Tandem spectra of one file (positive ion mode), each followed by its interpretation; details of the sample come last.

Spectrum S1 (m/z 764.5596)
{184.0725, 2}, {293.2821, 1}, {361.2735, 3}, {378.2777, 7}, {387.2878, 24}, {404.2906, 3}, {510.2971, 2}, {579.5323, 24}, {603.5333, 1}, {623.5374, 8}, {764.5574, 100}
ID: Ion formula C44H79NO7P+; adduct and structure open. Class: Glycerophospholipids. (p = 1.00). Eluted at 7.0 min.
Peaks:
m/z 184.0725 C5H15NO4P+
m/z 361.2735 C23H37O3+
m/z 387.2878 C25H39O3+
m/z 404.2906 C21H43NO4P+
m/z 510.2971 C27H45NO6P+
m/z 579.5323 C37H71O4+
m/z 603.5333 C39H71O4+
m/z 764.5574 C44H79NO7P+ precursor

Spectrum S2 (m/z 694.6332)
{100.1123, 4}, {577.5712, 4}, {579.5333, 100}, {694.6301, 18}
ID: Ion formula probably C43H84NO5+. (p = 0.70). Eluted at 8.0 min.
Peaks:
m/z 579.5333 C37H71O4+
m/z 694.6301 C43H84NO5+ precursor

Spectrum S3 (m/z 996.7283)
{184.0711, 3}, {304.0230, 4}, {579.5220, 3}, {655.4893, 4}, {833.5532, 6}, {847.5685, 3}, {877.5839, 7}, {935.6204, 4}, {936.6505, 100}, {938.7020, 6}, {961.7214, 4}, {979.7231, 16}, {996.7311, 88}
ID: [M+Na]+ of Hex2Cer 42:1;O2, C54H103NO13. Another ion of the same compound would help confirm this. (p = 0.92). Eluted at 8.1 min.

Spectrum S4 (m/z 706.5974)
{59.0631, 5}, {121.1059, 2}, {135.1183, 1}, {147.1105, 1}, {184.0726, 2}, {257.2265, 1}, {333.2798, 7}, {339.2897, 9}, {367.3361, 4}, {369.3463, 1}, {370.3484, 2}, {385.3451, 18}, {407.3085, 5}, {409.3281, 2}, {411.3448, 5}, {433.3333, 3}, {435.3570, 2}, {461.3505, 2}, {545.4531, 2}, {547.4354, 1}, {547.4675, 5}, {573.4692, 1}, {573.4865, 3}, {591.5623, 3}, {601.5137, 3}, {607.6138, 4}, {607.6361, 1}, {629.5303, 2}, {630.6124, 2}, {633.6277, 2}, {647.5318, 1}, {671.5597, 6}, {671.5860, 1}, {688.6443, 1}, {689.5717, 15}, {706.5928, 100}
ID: triacylglycerol; TG 40:3; C43H76O6; [M+NH4]+. Only the total of carbons and double bonds is known. Eluted at 8.6 min.
Peaks:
m/z 257.2265 C19H29+
m/z 333.2798 C22H37O2+
m/z 339.2897 C21H39O3+
m/z 367.3361 C27H43+
m/z 370.3484 C26H44N+
m/z 385.3451 C27H45O+
m/z 411.3448 C25H47O4+
m/z 433.3333 C27H45O4+
m/z 547.4354 C34H59O5+
m/z 573.4865 C37H65O4+
m/z 671.5597 C43H75O5+ (loss of H2O + NH3)
m/z 689.5717 C43H77O6+ (loss of NH3)
m/z 706.5928 C43H80NO6+ precursor

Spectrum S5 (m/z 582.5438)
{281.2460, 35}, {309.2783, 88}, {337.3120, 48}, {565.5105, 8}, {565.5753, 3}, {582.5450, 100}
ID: Ion C36H72NO4+, likely [M+NH4]+ of C36H68O4; structure open. (p = 0.99). Eluted at 9.0 min.
Peaks:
m/z 281.2460 C18H33O2+
m/z 309.2783 C20H37O2+
m/z 337.3120 C22H41O2+
m/z 582.5450 C36H72NO4+ precursor

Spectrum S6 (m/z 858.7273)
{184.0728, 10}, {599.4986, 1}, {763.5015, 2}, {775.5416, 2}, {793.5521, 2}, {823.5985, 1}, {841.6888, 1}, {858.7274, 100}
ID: [M+H]+ of PC O-42:1, C50H100NO7P (rule-based lipid annotation). Eluted at 9.1 min.
Peaks:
m/z 184.0728 C5H15NO4P+
m/z 858.7274 C50H101NO7P+ precursor

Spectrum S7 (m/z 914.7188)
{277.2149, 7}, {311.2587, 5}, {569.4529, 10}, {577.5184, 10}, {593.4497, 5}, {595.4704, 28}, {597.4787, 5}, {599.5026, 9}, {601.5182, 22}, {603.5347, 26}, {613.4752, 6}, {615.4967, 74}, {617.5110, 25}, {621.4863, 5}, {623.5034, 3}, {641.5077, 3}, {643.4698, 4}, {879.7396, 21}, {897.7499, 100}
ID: [M+NH4]+ of TG 56:11, C59H92O6 (rule-based lipid annotation). Eluted at 9.5 min.
Peaks:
m/z 277.2149 C18H29O2+
m/z 311.2587 C19H35O3+
m/z 577.5184 C37H69O4+
m/z 595.4704 C39H63O4+
m/z 599.5026 C39H67O4+
m/z 601.5182 C39H69O4+
m/z 603.5347 C39H71O4+
m/z 615.4967 C39H67O5+
m/z 617.5110 C39H69O5+
m/z 621.4863 C41H65O4+
m/z 643.4698 C43H63O4+

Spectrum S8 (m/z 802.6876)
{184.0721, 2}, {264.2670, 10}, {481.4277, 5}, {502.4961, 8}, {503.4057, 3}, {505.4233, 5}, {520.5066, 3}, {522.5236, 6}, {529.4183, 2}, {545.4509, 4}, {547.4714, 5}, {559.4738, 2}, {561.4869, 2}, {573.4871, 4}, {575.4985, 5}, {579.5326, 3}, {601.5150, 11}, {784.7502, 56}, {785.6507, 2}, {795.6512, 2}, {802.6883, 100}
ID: Lipid: TG 47:4 (C50H88O6, [M+NH4]+). Eluted at 9.6 min.
Peaks:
m/z 502.4961 C34H64NO+
m/z 505.4233 C32H57O4+
m/z 520.5066 C34H66NO2+
m/z 522.5236 C34H68NO2+
m/z 547.4714 C35H63O4+
m/z 573.4871 C37H65O4+
m/z 579.5326 C37H71O4+
m/z 802.6883 C50H92NO6+ precursor

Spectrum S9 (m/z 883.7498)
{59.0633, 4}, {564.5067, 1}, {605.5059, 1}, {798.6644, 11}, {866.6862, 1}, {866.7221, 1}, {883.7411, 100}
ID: No annotation. Eluted at 9.8 min.

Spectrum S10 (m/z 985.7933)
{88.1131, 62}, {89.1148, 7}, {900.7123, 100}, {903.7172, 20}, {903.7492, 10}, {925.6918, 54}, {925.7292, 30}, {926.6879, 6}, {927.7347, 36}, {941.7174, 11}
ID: Ion formula C63H105N2O6+; adduct and structure open. Another ion of the same compound would help confirm this. (p = 0.96). Eluted at 10.0 min.
Peaks:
m/z 88.1131 C5H14N+
m/z 900.7123 C58H94NO6+ (loss of C5H11N)
m/z 903.7172 C57H95N2O6+ (loss of C6H10)
m/z 903.7492 C59H99O6+ (loss of C4H6N2)
m/z 925.7292 C61H97O6+ (loss of C2H8N2)
m/z 927.7347 C60H97NO6+•

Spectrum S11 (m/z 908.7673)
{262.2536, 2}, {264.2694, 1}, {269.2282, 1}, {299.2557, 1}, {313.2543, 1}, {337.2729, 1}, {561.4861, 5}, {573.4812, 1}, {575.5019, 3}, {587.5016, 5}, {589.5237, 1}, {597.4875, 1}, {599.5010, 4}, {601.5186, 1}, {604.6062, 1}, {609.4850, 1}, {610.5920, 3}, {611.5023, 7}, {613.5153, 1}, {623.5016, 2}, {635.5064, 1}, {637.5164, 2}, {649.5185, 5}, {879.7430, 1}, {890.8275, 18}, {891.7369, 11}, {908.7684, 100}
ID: Level 3: TG 55:7 | C58H98O6 | [M+NH4]+. Eluted at 10.0 min.
Peaks:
m/z 262.2536 C18H32N+
m/z 264.2694 C18H34N+
m/z 313.2543 C22H33O+
m/z 337.2729 C21H37O3+
m/z 561.4861 C36H65O4+
m/z 575.5019 C37H67O4+
m/z 587.5016 C38H67O4+
m/z 597.4875 C39H65O4+
m/z 599.5010 C39H67O4+
m/z 601.5186 C39H69O4+
m/z 604.6062 C40H78NO2+
m/z 609.4850 C40H65O4+
m/z 610.5920 C42H76NO+
m/z 611.5023 C40H67O4+
m/z 623.5016 C41H67O4+
m/z 635.5064 C42H67O4+
m/z 637.5164 C42H69O4+
m/z 649.5185 C43H69O4+
m/z 879.7430 C57H99O6+ (loss of CH3N)
m/z 908.7684 C58H102NO6+ precursor

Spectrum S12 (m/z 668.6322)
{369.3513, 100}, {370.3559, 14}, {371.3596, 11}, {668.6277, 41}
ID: Level 3: CE 18:1 | C45H78O2 | [M+NH4]+. Eluted at 11.2 min.
Peaks:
m/z 369.3513 C27H45+
m/z 668.6277 C45H82NO2+ precursor

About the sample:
Run type: pooled QC
Method: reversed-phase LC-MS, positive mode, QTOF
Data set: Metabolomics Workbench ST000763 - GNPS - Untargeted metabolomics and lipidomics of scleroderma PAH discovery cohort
